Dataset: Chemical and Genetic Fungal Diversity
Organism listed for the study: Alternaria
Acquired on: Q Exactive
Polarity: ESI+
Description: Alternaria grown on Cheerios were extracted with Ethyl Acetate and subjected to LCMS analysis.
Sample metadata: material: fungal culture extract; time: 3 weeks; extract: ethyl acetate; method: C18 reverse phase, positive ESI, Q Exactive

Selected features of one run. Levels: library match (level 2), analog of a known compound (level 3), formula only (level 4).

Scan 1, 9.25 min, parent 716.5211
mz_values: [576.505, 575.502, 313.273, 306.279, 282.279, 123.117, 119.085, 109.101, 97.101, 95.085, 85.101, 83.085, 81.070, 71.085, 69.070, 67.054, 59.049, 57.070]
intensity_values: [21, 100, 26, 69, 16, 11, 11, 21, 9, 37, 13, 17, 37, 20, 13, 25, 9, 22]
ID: PE 34:2, C39H74NO8P, [M+H]+; phosphatidylethanolamine by its class-specific fragments. Only the total of carbons and double bonds is known.
Peak assignments: 575.502 = C37H67O4+; 313.273 = C19H37O3+; 306.279 = C20H36NO+; 282.279 = C18H36NO+; 123.117 = C9H15+; 119.085 = C9H11+; 109.101 = C8H13+; 97.101 = C7H13+; 95.085 = C7H11+; 85.101 = C6H13+; 83.085 = C6H11+; 81.070 = C6H9+; 71.085 = C5H11+; 69.070 = C5H9+; 67.054 = C5H7+; 59.049 = C3H7O+; 57.070 = C4H9+

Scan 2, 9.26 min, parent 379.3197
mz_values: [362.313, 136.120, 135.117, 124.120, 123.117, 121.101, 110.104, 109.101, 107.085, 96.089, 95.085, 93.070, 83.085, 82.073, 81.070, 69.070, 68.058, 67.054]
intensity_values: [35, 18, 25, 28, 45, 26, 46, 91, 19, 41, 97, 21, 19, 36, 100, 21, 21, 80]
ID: The ion is C24H43O3+. Confidence 0.98.
Peak assignments: 135.117 = C10H15+; 123.117 = C9H15+; 121.101 = C9H13+; 109.101 = C8H13+; 107.085 = C8H11+; 95.085 = C7H11+; 93.070 = C7H9+; 83.085 = C6H11+; 81.070 = C6H9+; 69.070 = C5H9+; 67.054 = C5H7+

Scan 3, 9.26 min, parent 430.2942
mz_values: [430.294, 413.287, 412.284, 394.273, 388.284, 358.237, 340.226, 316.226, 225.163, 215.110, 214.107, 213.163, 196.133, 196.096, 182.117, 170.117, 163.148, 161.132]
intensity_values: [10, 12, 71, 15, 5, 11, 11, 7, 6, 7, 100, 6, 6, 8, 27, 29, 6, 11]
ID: [M+H]+ of C26H39NO4; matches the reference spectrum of CCC(C)c1c(O)c(C(=O)C2C3C(C)CC(C)CC3C=CC2C2(C)OC2C)c(O)n1C.
Peak assignments: 430.294 = precursor; 412.284 = C26H38NO3+ (loss of H2O); 394.273 = C26H36NO2+ (loss of 2 H2O); 388.284 = C24H38NO3+ (loss of C2H2O); 358.237 = C22H32NO3+ (loss of C4H8O); 340.226 = C22H30NO2+ (loss of C4H10O2); 316.226 = C20H30NO2+; 225.163 = C17H21+; 214.107 = C10H16NO4+; 213.163 = C16H21+; 196.133 = C11H18NO2+; 196.096 = C10H14NO3+; 182.117 = C10H16NO2+; 170.117 = C9H16NO2+; 163.148 = C12H19+; 161.132 = C12H17+

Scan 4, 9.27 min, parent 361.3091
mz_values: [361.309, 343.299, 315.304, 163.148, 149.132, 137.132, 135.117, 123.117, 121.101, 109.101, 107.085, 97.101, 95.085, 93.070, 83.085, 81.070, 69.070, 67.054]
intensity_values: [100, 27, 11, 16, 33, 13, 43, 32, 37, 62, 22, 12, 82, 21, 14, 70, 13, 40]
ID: The ion is C24H41O2+. Confidence 1.00.
Peak assignments: 361.309 = precursor; 343.299 = C24H39O+ (loss of H2O); 315.304 = C23H39+ (loss of CH2O2); 163.148 = C12H19+; 149.132 = C11H17+; 137.132 = C10H17+; 135.117 = C10H15+; 123.117 = C9H15+; 121.101 = C9H13+; 109.101 = C8H13+; 107.085 = C8H11+; 97.101 = C7H13+; 95.085 = C7H11+; 93.070 = C7H9+; 83.085 = C6H11+; 81.070 = C6H9+; 69.070 = C5H9+; 67.054 = C5H7+

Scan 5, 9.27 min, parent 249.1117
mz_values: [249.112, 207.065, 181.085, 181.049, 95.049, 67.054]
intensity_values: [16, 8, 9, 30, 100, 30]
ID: The ion is C14H17O4+. Confidence 1.00.
Peak assignments: 249.112 = precursor; 207.065 = C11H11O4+ (loss of C3H6); 181.085 = C10H13O3+ (loss of C4H4O); 181.049 = C9H9O4+ (loss of C5H8); 95.049 = C6H7O+; 67.054 = C5H7+

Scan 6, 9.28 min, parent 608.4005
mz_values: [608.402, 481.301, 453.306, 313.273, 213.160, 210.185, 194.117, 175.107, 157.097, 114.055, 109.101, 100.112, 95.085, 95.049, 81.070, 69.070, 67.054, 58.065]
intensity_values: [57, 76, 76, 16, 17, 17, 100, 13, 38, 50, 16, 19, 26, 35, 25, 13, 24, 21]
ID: C31H54N5O7+; most likely C31H53N5O7 as [M+H]+. No structure assigned. Likely class: Peptidomimetics. Confidence 0.99.
Ranked candidates for C31H53N5O7 [M+H]+: CCC(C)C1NC(=O)C2CCCN2C(=O)C(C(C)CC)OC(=O)CCNC(=O)C(C)N(C)C(=O)C(C(C)CC)N(C)C1=O (0.10); CCC(C)C1N=C(O)C2CCCN2C(=O)C(CC(C)C)OC(=O)CCN=C(O)C(C)N(C)C(=O)C(C(C)CC)N(C)C1=O (0.06); none of these (0.84)
Peak assignments: 608.402 = precursor; 481.301 = C24H41N4O6+; 453.306 = C23H41N4O5+; 313.273 = C19H37O3+; 213.160 = C11H21N2O2+; 210.185 = C13H24NO+; 194.117 = C11H16NO2+; 175.107 = C7H15N2O3+; 157.097 = C7H13N2O2+; 114.055 = C5H8NO2+; 109.101 = C8H13+; 100.112 = C6H14N+; 95.085 = C7H11+; 95.049 = C6H7O+; 81.070 = C6H9+; 69.070 = C5H9+; 67.054 = C5H7+; 58.065 = C3H8N+

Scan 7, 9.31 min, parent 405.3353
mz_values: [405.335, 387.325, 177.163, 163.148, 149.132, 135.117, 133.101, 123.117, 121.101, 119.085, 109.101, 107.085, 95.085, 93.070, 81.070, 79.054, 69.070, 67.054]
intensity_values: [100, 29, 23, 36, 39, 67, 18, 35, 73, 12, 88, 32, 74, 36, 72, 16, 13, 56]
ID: Formula only (level 4): ion C26H45O3+; adduct uncertain.
Peak assignments: 405.335 = precursor; 387.325 = C26H43O2+ (loss of H2O); 177.163 = C13H21+; 163.148 = C12H19+; 149.132 = C11H17+; 135.117 = C10H15+; 133.101 = C10H13+; 123.117 = C9H15+; 121.101 = C9H13+; 119.085 = C9H11+; 109.101 = C8H13+; 107.085 = C8H11+; 95.085 = C7H11+; 93.070 = C7H9+; 81.070 = C6H9+; 79.054 = C6H7+; 69.070 = C5H9+; 67.054 = C5H7+

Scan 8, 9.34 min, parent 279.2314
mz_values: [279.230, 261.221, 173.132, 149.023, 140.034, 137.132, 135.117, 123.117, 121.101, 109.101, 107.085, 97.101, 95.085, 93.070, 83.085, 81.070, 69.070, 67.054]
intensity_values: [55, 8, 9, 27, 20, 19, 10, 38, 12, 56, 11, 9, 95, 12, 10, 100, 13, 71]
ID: The ion is C18H31O2+. Likely class: Fatty Acyls. Confidence 1.00.
Peak assignments: 279.230 = precursor; 261.221 = C18H29O+ (loss of H2O); 137.132 = C10H17+; 135.117 = C10H15+; 123.117 = C9H15+; 121.101 = C9H13+; 109.101 = C8H13+; 107.085 = C8H11+; 97.101 = C7H13+; 95.085 = C7H11+; 93.070 = C7H9+; 83.085 = C6H11+; 81.070 = C6H9+; 69.070 = C5H9+; 67.054 = C5H7+

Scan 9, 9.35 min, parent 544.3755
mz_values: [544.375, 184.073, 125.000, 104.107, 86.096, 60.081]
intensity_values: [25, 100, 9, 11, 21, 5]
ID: The ion is C29H55NO6P+. Confidence 0.97.
Ranked candidates for C29H55NO6P [M]+: CC1CC=CCCC=CCCCCCCCCCCCCC(OP(=O)(O)OCC[N+](C)(C)C)CC(=O)O1 (0.11); none of these (0.89)
Peak assignments: 544.375 = precursor; 184.073 = C5H15NO4P+; 125.000 = C2H6O4P+; 104.107 = C5H14NO+; 86.096 = C5H12N+; 60.081 = C3H10N+

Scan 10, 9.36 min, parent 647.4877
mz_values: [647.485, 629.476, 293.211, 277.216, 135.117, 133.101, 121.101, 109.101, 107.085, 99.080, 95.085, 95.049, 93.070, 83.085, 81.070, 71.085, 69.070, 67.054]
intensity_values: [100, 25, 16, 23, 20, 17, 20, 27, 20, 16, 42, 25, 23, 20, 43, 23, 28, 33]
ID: Best ion formula, uncertain: C39H67O7+. Confidence 0.76.
Peak assignments: 647.485 = precursor; 629.476 = C39H65O6+ (loss of H2O); 293.211 = C18H29O3+; 277.216 = C18H29O2+; 135.117 = C10H15+; 133.101 = C10H13+; 121.101 = C9H13+; 109.101 = C8H13+; 107.085 = C8H11+; 99.080 = C6H11O+; 95.085 = C7H11+; 95.049 = C6H7O+; 93.070 = C7H9+; 83.085 = C6H11+; 81.070 = C6H9+; 71.085 = C5H11+; 69.070 = C5H9+; 67.054 = C5H7+

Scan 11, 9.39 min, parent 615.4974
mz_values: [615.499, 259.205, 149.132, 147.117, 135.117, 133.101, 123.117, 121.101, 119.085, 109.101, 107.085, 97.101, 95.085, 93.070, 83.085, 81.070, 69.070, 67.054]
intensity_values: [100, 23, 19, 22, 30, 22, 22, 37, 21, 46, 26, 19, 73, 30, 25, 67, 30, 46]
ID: The ion is C39H67O5+. Likely class: Glycerolipids. Confidence 0.99.
Peak assignments: 615.499 = precursor; 259.205 = C18H27O+; 149.132 = C11H17+; 147.117 = C11H15+; 135.117 = C10H15+; 133.101 = C10H13+; 123.117 = C9H15+; 121.101 = C9H13+; 119.085 = C9H11+; 109.101 = C8H13+; 107.085 = C8H11+; 97.101 = C7H13+; 95.085 = C7H11+; 93.070 = C7H9+; 83.085 = C6H11+; 81.070 = C6H9+; 69.070 = C5H9+; 67.054 = C5H7+

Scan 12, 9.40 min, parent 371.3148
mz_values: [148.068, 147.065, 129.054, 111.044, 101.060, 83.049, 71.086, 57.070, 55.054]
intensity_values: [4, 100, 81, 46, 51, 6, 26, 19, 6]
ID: Level 2: Di(2-ethylhexyl) adipate | C22H42O4 | [M+H]+ | CCCCC(CC)COC(=O)CCCCC(=O)OCC(CC)CCCC. Compound class: Fatty Acyls.
Peak assignments: 147.065 = C6H11O4+; 129.054 = C6H9O3+; 111.044 = C6H7O2+; 101.060 = C5H9O2+; 71.086 = C5H11+; 57.070 = C4H9+; 55.054 = C4H7+
